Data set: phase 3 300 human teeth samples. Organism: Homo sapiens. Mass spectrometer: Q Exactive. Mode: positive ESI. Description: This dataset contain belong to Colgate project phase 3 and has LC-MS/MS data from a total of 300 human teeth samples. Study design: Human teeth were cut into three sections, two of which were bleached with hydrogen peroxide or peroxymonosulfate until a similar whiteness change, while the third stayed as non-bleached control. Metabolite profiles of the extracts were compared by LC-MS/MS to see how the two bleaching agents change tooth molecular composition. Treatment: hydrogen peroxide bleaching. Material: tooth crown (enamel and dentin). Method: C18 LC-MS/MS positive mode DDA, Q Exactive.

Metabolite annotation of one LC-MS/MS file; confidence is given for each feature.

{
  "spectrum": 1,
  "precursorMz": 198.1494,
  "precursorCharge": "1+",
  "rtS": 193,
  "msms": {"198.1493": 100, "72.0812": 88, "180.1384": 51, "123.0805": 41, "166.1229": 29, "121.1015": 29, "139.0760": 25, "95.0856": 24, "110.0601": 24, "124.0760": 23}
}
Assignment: Ion formula probably C11H20NO2+. Confidence 0.84.
Peaks: 72.0812: C4H10N+; 95.0856: C7H11+; 110.0601: C6H8NO+ (C5H12O lost); 121.1015: C9H13+ (C2H7NO2 lost); 123.0805: C8H11O+ (C3H9NO lost); 124.0760: C7H10NO+ (C4H10O lost); 139.0760: C8H11O2+ (C3H9N lost); 166.1229: C10H16NO+ (CH4O lost); 180.1384: C11H18NO+ (H2O lost); 198.1493: C11H20NO2+ (precursor)

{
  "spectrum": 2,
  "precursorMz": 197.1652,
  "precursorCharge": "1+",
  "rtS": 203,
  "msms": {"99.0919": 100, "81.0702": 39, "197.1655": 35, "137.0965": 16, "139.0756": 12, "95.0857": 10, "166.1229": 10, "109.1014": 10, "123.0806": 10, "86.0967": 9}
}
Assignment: Ion formula probably C11H21N2O+. Confidence 0.83.
Peaks: 81.0702: C6H9+; 86.0967: C5H12N+; 95.0857: C7H11+; 99.0919: C5H11N2+ (C6H10O lost); 109.1014: C8H13+ (C3H8N2O lost); 123.0806: C8H11O+ (C3H10N2 lost); 137.0965: C9H13O+ (C2H8N2 lost); 166.1229: C10H16NO+ (CH5N lost); 197.1655: C11H21N2O+ (precursor)

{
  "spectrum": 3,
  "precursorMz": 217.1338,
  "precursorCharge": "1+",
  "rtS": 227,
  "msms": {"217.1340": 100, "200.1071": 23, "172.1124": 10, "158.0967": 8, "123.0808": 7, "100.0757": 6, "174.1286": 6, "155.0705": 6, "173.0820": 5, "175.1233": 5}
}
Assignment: Ion C13H17N2O+, likely [M+H]+ of C13H16N2O; structure open. Confidence 0.83.
Peaks: 100.0757: C5H10NO+; 123.0808: C8H11O+ (C5H6N2 lost); 158.0967: C11H12N+ (C2H5NO lost); 172.1124: C12H14N+ (CH3NO lost); 174.1286: C12H16N+ (HNCO lost); 175.1233: C11H15N2+ (C2H2O lost); 200.1071: C13H14NO+ (NH3 lost); 217.1340: C13H17N2O+ (precursor)
